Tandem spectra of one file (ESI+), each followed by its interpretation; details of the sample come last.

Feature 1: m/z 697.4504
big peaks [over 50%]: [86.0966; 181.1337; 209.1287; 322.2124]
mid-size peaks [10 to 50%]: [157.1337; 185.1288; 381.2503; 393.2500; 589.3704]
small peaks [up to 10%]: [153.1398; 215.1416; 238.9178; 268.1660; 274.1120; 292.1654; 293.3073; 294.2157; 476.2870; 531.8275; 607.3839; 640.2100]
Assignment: Unassigned. Elutes at 751 s.

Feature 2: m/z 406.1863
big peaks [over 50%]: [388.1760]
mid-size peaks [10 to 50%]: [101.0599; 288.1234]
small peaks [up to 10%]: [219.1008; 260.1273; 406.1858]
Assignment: C21H28NO7+; most likely C21H27NO7 as [M+H]+. No structure assigned. Elutes at 762 s.
Annotated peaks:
  m/z 101.0599 C5H9O2+
  m/z 219.1008 C13H15O3+
  m/z 260.1273 C15H18NO3+
  m/z 288.1234 C16H18NO4+
  m/z 388.1760 C21H26NO6+
  m/z 406.1858 precursor

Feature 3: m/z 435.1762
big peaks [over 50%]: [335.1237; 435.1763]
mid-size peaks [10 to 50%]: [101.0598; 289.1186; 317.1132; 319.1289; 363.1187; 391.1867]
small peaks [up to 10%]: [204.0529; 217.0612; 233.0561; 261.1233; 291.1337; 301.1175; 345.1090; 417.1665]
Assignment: C21H27N2O8+; most likely C21H26N2O8 as [M+H]+. No structure assigned. Elutes at 770 s.
Annotated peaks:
  m/z 101.0598 C5H9O2+
  m/z 217.0612 C11H9N2O3+
  m/z 233.0561 C11H9N2O4+
  m/z 261.1233 C14H17N2O3+
  m/z 289.1186 C15H17N2O4+
  m/z 291.1337 C15H19N2O4+
  m/z 301.1175 C16H17N2O4+
  m/z 317.1132 C16H17N2O5+
  m/z 319.1289 C16H19N2O5+
  m/z 335.1237 C16H19N2O6+
  m/z 345.1090 C17H17N2O6+
  m/z 363.1187 C17H19N2O7+
  m/z 391.1867 C20H27N2O6+
  m/z 417.1665 C21H25N2O7+
  m/z 435.1763 precursor

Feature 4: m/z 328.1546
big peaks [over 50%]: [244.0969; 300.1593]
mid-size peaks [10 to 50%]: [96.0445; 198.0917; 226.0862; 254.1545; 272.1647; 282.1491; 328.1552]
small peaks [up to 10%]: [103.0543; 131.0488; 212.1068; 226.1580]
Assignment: Ion formula C19H22NO4+; adduct and structure open. Elutes at 784 s.
Annotated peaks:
  m/z 96.0445 C5H6NO+
  m/z 103.0543 C8H7+
  m/z 131.0488 C9H7O+
  m/z 198.0917 C13H12NO+
  m/z 212.1068 C14H14NO+
  m/z 226.0862 C14H12NO2+
  m/z 226.1580 C16H20N+
  m/z 244.0969 C14H14NO3+
  m/z 254.1545 C17H20NO+
  m/z 272.1647 C17H22NO2+
  m/z 282.1491 C18H20NO2+
  m/z 300.1593 C18H22NO3+
  m/z 328.1552 precursor

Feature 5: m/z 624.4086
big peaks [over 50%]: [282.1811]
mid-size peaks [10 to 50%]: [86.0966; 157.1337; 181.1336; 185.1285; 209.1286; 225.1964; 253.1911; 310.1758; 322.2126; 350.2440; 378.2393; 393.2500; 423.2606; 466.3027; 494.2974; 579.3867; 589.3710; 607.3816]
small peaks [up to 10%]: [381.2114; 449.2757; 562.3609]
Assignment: C30H54N7O7+; most likely C30H50N6O7 as [M+NH4]+. No structure assigned. Class: Carboxylic acids and derivatives. Elutes at 785 s.
Annotated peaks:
  m/z 86.0966 C5H12N+
  m/z 157.1337 C8H17N2O+
  m/z 181.1336 C10H17N2O+
  m/z 185.1285 C9H17N2O2+
  m/z 209.1286 C11H17N2O2+
  m/z 225.1964 C13H25N2O+
  m/z 253.1911 C14H25N2O2+
  m/z 282.1811 C14H24N3O3+
  m/z 310.1758 C15H24N3O4+
  m/z 322.2126 C17H28N3O3+
  m/z 350.2440 C19H32N3O3+
  m/z 378.2393 C20H32N3O4+
  m/z 381.2114 C13H29N6O7+
  m/z 393.2500 C20H33N4O4+
  m/z 423.2606 C21H35N4O5+
  m/z 449.2757 C23H37N4O5+
  m/z 466.3027 C23H40N5O5+
  m/z 494.2974 C24H40N5O6+
  m/z 562.3609 C29H48N5O6+
  m/z 579.3867 C29H51N6O6+
  m/z 589.3710 C30H49N6O6+
  m/z 607.3816 C30H51N6O7+
Chance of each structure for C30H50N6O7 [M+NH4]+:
  fusahexin, CC(C)CC1NC(=O)C(C)NC(=O)C(CC(C)C)NC(=O)C(CC(C)C)NC(=O)C2CCC3OC(C)C(NC1=O)C(=O)N32 (23%)
  none of these (77%)

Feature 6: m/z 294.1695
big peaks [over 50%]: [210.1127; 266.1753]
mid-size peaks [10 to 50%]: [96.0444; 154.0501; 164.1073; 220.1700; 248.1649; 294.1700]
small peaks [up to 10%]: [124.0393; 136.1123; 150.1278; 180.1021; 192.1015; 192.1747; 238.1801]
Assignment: Ion formula C16H24NO4+; adduct and structure open. Class: Carboxylic acids and derivatives. Elutes at 795 s.
Annotated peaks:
  m/z 96.0444 C5H6NO+
  m/z 124.0393 C6H6NO2+
  m/z 136.1123 C9H14N+
  m/z 150.1278 C10H16N+
  m/z 154.0501 C7H8NO3+
  m/z 164.1073 C10H14NO+
  m/z 180.1021 C10H14NO2+
  m/z 192.1015 C11H14NO2+
  m/z 192.1747 C13H22N+
  m/z 210.1127 C11H16NO3+
  m/z 220.1700 C14H22NO+
  m/z 238.1801 C14H24NO2+
  m/z 248.1649 C15H22NO2+
  m/z 266.1753 C15H24NO3+
  m/z 294.1700 precursor

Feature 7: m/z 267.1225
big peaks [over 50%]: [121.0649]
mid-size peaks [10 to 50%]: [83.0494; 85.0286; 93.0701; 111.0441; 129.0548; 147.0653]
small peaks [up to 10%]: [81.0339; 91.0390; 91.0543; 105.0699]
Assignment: Ion formula C14H19O5+; adduct and structure open. Elutes at 797 s.
Annotated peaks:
  m/z 81.0339 C5H5O+
  m/z 83.0494 C5H7O+
  m/z 85.0286 C4H5O2+
  m/z 91.0390 C3H7O3+
  m/z 91.0543 C7H7+
  m/z 93.0701 C7H9+
  m/z 105.0699 C8H9+
  m/z 111.0441 C6H7O2+
  m/z 121.0649 C8H9O+
  m/z 129.0548 C6H9O3+
  m/z 147.0653 C6H11O4+

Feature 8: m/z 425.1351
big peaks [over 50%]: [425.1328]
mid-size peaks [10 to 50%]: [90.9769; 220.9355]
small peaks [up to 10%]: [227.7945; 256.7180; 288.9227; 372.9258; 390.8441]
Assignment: No confident match or formula. Elutes at 801 s.

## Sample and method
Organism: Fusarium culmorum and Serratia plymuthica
Acquired on: Q-Exactive
Preparation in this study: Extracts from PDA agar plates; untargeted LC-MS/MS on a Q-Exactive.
Medium: PDA agar
Treatment: co-culture interaction zone
Data set: Fusarium - Serratia Interaction
